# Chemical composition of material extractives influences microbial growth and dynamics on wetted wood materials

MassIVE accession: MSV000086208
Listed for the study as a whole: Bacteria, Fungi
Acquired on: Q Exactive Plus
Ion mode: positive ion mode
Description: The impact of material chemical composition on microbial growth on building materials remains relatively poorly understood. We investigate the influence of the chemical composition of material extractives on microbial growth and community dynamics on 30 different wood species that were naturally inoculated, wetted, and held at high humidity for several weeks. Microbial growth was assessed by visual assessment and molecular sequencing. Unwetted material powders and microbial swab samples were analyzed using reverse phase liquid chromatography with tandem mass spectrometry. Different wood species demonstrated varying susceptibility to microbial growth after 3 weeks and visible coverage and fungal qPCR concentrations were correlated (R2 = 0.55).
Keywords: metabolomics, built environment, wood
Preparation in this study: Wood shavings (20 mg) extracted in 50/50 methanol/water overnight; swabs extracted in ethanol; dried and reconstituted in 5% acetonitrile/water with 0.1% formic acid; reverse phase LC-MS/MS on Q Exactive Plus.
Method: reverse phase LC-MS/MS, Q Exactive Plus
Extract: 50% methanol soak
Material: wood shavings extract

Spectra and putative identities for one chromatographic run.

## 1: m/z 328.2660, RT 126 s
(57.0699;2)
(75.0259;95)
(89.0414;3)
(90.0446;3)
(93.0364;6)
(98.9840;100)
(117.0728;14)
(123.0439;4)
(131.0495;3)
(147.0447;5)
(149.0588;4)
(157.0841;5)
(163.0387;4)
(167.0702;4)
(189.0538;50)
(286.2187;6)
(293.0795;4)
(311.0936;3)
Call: Unassigned.

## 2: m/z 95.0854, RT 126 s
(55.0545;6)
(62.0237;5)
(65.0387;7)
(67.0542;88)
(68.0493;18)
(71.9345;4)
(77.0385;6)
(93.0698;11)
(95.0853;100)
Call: The ion is C7H11+. May be an in-source fragment.
Assigned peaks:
95.0853 = precursor
67.0542 = C5H7+ (C2H4 lost)
65.0387 = C5H5+ (C2H6 lost)
55.0545 = C4H7+ (C3H4 lost)

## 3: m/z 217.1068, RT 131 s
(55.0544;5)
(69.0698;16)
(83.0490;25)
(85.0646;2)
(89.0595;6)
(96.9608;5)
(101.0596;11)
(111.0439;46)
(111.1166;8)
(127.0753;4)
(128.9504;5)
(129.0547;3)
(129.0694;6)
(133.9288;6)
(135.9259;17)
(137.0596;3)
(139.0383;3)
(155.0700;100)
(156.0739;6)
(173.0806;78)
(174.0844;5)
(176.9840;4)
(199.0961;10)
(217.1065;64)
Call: The ion is C10H17O5+.
Assigned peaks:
217.1065 = precursor
199.0961 = C10H15O4+ (H2O lost)
173.0806 = C8H13O4+ (C2H4O lost)
155.0700 = C8H11O3+ (C2H6O2 lost)
111.1166 = C8H15+
111.0439 = C6H7O2+
101.0596 = C5H9O2+
89.0595 = C4H9O2+
83.0490 = C5H7O+
69.0698 = C5H9+
55.0544 = C4H7+

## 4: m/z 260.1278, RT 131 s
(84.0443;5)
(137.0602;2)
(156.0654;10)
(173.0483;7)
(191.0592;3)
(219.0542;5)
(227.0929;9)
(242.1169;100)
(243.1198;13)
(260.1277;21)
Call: Likely formula C15H17NO3 ([M+H]+, ion C15H18NO3+).
Assigned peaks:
260.1277 = precursor
242.1169 = C15H16NO2+ (H2O lost)
156.0654 = C7H10NO3+
84.0443 = C4H6NO+
Structure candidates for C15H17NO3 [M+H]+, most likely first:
4-[1-hydroxy-2-(N-methylanilino)ethyl]benzene-1,2-diol, CN(CC(O)c1ccc(O)c(O)c1)c1ccccc1: 0.14
other: 0.86

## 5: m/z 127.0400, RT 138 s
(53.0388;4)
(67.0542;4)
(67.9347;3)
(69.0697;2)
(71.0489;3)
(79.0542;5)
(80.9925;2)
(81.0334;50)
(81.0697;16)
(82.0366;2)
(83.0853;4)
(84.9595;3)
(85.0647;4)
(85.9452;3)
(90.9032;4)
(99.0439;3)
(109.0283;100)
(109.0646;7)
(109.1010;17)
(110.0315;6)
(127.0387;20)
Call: The ion is C6H7O3+.
Assigned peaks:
127.0387 = precursor
109.0283 = C6H5O2+ (H2O lost)
81.0334 = C5H5O+ (CH2O2 lost)
53.0388 = C4H5+ (C2H2O3 lost)

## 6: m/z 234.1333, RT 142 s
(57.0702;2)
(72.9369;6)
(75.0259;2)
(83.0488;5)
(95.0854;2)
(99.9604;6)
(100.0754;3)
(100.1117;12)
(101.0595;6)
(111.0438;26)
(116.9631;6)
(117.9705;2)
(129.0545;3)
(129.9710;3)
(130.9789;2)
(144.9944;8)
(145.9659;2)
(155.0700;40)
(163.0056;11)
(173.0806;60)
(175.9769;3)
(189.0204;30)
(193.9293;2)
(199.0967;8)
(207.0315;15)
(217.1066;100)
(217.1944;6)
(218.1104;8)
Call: The ion is C10H20NO5+.
Assigned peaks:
217.1066 = C10H17O5+ (NH3 lost)
199.0967 = C10H15O4+ (H2O + NH3 lost)
173.0806 = C8H13O4+ (C2H7NO lost)
155.0700 = C8H11O3+ (C2H9NO2 lost)
111.0438 = C6H7O2+
101.0595 = C5H9O2+
83.0488 = C5H7O+

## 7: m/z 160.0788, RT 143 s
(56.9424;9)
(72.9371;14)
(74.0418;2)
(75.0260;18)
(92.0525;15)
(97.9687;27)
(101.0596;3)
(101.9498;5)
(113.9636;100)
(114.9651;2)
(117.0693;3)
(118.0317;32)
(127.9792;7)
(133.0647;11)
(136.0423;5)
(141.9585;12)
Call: Not annotated.

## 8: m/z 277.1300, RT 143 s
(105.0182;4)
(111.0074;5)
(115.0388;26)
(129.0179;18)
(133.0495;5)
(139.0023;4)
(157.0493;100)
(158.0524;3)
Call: [M+H]+, C12H20O7, CCOC(=O)CC(O)(CC(=O)OCC)C(=O)OCC, Triethyl citrate [level 2] Isomers are not excluded. Compound class: Organic acids and derivatives / Carboxylic acids and derivatives.
Assigned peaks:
157.0493 = C7H9O4+
133.0495 = C5H9O4+
129.0179 = C5H5O4+
115.0388 = C5H7O3+
111.0074 = C5H3O3+
105.0182 = C3H5O4+

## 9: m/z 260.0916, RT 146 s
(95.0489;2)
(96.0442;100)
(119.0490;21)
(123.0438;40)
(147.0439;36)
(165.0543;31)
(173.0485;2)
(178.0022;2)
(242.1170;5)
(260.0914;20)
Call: Likely formula C14H14NO4 ([M]+, ion C14H14NO4+).
Assigned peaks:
260.0914 = precursor
165.0543 = C9H9O3+ (C5H5NO lost)
147.0439 = C9H7O2+
123.0438 = C7H7O2+
119.0490 = C8H7O+
96.0442 = C5H6NO+
Structure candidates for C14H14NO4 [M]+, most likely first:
O=C(O)C(Cc1ccc(O)cc1)[n+]1cccc(O)c1 (in silico): 0.21
other: 0.79

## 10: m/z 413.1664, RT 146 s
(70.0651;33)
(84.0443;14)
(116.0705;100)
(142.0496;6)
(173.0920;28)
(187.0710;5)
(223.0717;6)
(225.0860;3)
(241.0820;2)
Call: Likely formula C17H24N4O8 ([M+H]+, ion C17H25N4O8+). Likely class: Polypeptides.
Assigned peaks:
223.0717 = C10H11N2O4+
187.0710 = C7H11N2O4+
173.0920 = C7H13N2O3+
142.0496 = C6H8NO3+
116.0705 = C5H10NO2+
84.0443 = C4H6NO+
70.0651 = C4H8N+

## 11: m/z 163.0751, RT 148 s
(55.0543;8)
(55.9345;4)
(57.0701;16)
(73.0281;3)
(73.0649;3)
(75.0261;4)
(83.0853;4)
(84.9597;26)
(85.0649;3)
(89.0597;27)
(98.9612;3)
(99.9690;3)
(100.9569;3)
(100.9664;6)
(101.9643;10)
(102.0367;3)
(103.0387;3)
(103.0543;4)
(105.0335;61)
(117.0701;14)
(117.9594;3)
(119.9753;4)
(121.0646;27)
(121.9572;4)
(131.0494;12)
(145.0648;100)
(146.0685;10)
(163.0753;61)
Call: The ion is C10H11O2+. May be an in-source fragment.
Assigned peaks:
163.0753 = precursor
145.0648 = C10H9O+ (H2O lost)
131.0494 = C9H7O+ (CH4O lost)
121.0646 = C8H9O+ (C2H2O lost)
117.0701 = C9H9+ (CH2O2 lost)
105.0335 = C7H5O+ (C3H6O lost)
55.0543 = C4H7+

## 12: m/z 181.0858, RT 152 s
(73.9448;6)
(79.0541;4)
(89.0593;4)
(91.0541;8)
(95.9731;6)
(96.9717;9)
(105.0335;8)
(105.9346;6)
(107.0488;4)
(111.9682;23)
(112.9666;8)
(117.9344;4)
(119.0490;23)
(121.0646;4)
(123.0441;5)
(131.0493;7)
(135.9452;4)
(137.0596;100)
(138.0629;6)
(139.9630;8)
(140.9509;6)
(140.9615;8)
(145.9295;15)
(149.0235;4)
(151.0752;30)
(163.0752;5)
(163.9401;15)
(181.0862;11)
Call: The ion is C10H13O3+.
Assigned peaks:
181.0862 = precursor
163.0752 = C10H11O2+ (H2O lost)
151.0752 = C9H11O2+ (CH2O lost)
137.0596 = C8H9O2+ (C2H4O lost)
131.0493 = C9H7O+ (CH6O2 lost)
123.0441 = C7H7O2+ (C3H6O lost)
121.0646 = C8H9O+ (C2H4O2 lost)
119.0490 = C8H7O+ (C2H6O2 lost)
107.0488 = C7H7O+ (C3H6O2 lost)
105.0335 = C7H5O+ (C3H8O2 lost)
91.0541 = C7H7+ (C3H6O3 lost)
Structure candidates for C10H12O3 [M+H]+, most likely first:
Coniferyl alcohol, COc1cc(C=CCO)ccc1O: 0.12
other: 0.88

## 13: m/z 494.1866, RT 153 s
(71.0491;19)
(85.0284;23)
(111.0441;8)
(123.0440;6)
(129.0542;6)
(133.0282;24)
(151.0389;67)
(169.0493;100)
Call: Likely formula C20H28O13 ([M+NH4]+, ion C20H32NO13+).
Assigned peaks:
169.0493 = C8H9O4+
151.0389 = C8H7O3+
133.0282 = C8H5O2+
129.0542 = C6H9O3+
123.0440 = C7H7O2+
111.0441 = C6H7O2+
85.0284 = C4H5O2+
71.0491 = C4H7O+

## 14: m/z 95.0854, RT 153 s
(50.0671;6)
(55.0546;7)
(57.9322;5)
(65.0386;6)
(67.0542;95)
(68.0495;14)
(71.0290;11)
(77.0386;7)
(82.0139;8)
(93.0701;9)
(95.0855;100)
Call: The ion is C7H11+.
Assigned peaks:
95.0855 = precursor
67.0542 = C5H7+ (C2H4 lost)
65.0386 = C5H5+ (C2H6 lost)
55.0546 = C4H7+ (C3H4 lost)

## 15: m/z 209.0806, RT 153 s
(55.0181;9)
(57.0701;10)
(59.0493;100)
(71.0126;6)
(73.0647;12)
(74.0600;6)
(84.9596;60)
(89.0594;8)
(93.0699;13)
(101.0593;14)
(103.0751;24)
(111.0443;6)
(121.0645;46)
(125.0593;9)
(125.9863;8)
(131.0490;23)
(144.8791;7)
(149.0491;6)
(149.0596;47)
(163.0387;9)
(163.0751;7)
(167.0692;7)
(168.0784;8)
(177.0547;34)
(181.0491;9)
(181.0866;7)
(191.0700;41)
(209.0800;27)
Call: The ion is C11H13O4+.
Assigned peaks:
209.0800 = precursor
191.0700 = C11H11O3+ (H2O lost)
181.0866 = C10H13O3+ (CO lost)
181.0491 = C9H9O4+ (C2H4 lost)
177.0547 = C10H9O3+ (CH4O lost)
167.0692 = C9H11O3+ (C2H2O lost)
163.0751 = C10H11O2+ (CH2O2 lost)
163.0387 = C9H7O3+ (C2H6O lost)
149.0596 = C9H9O2+ (C2H4O2 lost)
131.0490 = C9H7O+ (C2H6O3 lost)
125.0593 = C7H9O2+ (C4H4O2 lost)
121.0645 = C8H9O+ (C3H4O3 lost)
111.0443 = C6H7O2+ (C5H6O2 lost)
101.0593 = C5H9O2+
93.0699 = C7H9+
89.0594 = C4H9O2+
73.0647 = C4H9O+
71.0126 = C3H3O2+
59.0493 = C3H7O+
57.0701 = C4H9+
55.0181 = C3H3O+
Structure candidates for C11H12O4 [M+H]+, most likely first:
Sinapaldehyde, COc1cc(C=CC=O)cc(OC)c1O: 0.19
Methyl ferulate, COC(=O)C=Cc1ccc(O)c(OC)c1: 0.06
other: 0.75

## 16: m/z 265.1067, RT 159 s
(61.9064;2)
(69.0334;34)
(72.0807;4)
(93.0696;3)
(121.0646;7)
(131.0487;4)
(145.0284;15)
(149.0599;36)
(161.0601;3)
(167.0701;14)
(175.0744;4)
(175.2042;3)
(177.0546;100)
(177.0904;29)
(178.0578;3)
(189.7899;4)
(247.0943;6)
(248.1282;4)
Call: The ion is C14H17O5+.
Assigned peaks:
247.0943 = C14H15O4+ (H2O lost)
177.0904 = C11H13O2+ (C3H4O3 lost)
177.0546 = C10H9O3+ (C4H8O2 lost)
167.0701 = C9H11O3+ (C5H6O2 lost)
149.0599 = C9H9O2+
145.0284 = C9H5O2+
121.0646 = C8H9O+
69.0334 = C4H5O+

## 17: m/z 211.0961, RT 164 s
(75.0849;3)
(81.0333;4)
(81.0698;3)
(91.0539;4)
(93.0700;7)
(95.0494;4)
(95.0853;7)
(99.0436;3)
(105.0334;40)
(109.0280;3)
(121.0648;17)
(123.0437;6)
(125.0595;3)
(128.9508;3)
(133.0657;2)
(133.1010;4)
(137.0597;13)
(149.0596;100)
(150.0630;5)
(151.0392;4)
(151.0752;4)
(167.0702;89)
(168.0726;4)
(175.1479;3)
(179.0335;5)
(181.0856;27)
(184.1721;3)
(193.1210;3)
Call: The ion is C11H15O4+.
Assigned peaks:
181.0856 = C10H13O3+ (CH2O lost)
167.0702 = C9H11O3+ (C2H4O lost)
149.0596 = C9H9O2+ (C2H6O2 lost)
137.0597 = C8H9O2+ (C3H6O2 lost)
123.0437 = C7H7O2+ (C4H8O2 lost)
121.0648 = C8H9O+ (C3H6O3 lost)
105.0334 = C7H5O+
95.0853 = C7H11+
93.0700 = C7H9+
81.0333 = C5H5O+

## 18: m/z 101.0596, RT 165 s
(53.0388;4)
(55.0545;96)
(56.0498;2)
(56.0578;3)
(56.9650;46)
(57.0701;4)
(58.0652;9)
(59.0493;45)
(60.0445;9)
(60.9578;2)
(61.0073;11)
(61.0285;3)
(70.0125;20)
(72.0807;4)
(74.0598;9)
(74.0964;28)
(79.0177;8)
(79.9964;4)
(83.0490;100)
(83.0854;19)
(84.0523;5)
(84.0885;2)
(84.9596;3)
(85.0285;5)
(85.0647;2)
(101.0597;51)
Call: The ion is C5H9O2+. May be an in-source fragment.
Assigned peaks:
101.0597 = precursor
85.0285 = C4H5O2+ (CH4 lost)
83.0490 = C5H7O+ (H2O lost)
59.0493 = C3H7O+ (C2H2O lost)
57.0701 = C4H9+ (CO2 lost)
55.0545 = C4H7+ (CH2O2 lost)
53.0388 = C4H5+ (CH4O2 lost)

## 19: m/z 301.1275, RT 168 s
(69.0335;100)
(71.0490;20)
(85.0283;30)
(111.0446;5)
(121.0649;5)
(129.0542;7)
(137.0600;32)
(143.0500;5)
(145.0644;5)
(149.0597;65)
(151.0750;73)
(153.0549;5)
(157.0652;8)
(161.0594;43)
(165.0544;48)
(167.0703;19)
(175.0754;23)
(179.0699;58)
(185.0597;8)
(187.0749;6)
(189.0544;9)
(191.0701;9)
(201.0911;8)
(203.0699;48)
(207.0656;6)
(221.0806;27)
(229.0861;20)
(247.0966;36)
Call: Likely formula C14H20O7 ([M+H]+, ion C14H21O7+).
Assigned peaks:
247.0966 = C14H15O4+ (3 H2O lost)
229.0861 = C14H13O3+ (H8O4 lost)
221.0806 = C12H13O4+ (C2H8O3 lost)
207.0656 = C11H11O4+ (C3H10O3 lost)
203.0699 = C12H11O3+ (C2H10O4 lost)
201.0911 = C13H13O2+
191.0701 = C11H11O3+
189.0544 = C11H9O3+
187.0749 = C12H11O2+
185.0597 = C12H9O2+
179.0699 = C10H11O3+
175.0754 = C11H11O2+
167.0703 = C9H11O3+
165.0544 = C9H9O3+
161.0594 = C10H9O2+
157.0652 = C11H9O+
153.0549 = C8H9O3+
151.0750 = C9H11O2+
149.0597 = C9H9O2+
145.0644 = C10H9O+
143.0500 = C10H7O+
137.0600 = C8H9O2+
129.0542 = C6H9O3+
121.0649 = C8H9O+
111.0446 = C6H7O2+
85.0283 = C4H5O2+
71.0490 = C4H7O+
69.0335 = C4H5O+
Structure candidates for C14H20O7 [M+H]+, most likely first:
CC1OC(OCCc2ccc(O)c(O)c2)C(O)C(O)C1O (in silico): 0.10
other: 0.90

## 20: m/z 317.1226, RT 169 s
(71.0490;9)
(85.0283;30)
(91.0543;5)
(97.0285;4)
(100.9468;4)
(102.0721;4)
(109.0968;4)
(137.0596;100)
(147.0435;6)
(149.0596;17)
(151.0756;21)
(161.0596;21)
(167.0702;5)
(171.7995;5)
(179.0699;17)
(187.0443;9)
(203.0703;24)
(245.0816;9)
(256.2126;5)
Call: Likely formula C14H20O8 ([M+H]+, ion C14H21O8+).
Assigned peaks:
245.0816 = C14H13O4+ (H8O4 lost)
203.0703 = C12H11O3+
187.0443 = C4H11O8+
179.0699 = C10H11O3+
167.0702 = C9H11O3+
161.0596 = C10H9O2+
151.0756 = C9H11O2+
149.0596 = C9H9O2+
147.0435 = C9H7O2+
137.0596 = C8H9O2+
91.0543 = C7H7+
85.0283 = C4H5O2+
71.0490 = C4H7O+

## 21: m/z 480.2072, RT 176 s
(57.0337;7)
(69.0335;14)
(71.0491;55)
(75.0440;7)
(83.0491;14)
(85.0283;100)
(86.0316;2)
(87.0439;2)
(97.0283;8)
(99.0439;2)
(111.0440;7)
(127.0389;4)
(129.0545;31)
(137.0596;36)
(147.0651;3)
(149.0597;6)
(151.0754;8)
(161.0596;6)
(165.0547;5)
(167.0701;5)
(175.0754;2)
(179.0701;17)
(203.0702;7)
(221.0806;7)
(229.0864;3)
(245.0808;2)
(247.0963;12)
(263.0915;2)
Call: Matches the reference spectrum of Verbasoside. Formula C20H30O12, ion [M+NH4]+, structure CC1OC(OC2C(O)C(CO)OC(OCCc3ccc(O)c(O)c3)C2O)C(O)C(O)C1O. Isomers are not excluded. Compound class: Organic oxygen compounds > Organooxygen compounds.
Assigned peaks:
263.0915 = C14H15O5+
247.0963 = C14H15O4+
245.0808 = C14H13O4+
229.0864 = C14H13O3+
221.0806 = C12H13O4+
203.0702 = C12H11O3+
179.0701 = C10H11O3+
175.0754 = C11H11O2+
167.0701 = C9H11O3+
165.0547 = C9H9O3+
161.0596 = C10H9O2+
151.0754 = C9H11O2+
149.0597 = C9H9O2+
147.0651 = C6H11O4+
137.0596 = C8H9O2+
129.0545 = C6H9O3+
127.0389 = C6H7O3+
111.0440 = C6H7O2+
99.0439 = C5H7O2+
97.0283 = C5H5O2+
87.0439 = C4H7O2+
85.0283 = C4H5O2+
83.0491 = C5H7O+
75.0440 = C3H7O2+
71.0491 = C4H7O+
69.0335 = C4H5O+
57.0337 = C3H5O+

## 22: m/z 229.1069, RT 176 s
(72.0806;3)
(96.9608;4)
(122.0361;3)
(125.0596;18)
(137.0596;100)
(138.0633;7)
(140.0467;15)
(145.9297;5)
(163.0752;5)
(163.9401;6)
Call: Likely formula C11H16O5 ([M+H]+, ion C11H17O5+).
Assigned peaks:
163.0752 = C10H11O2+ (CH6O3 lost)
137.0596 = C8H9O2+ (C3H8O3 lost)
125.0596 = C7H9O2+
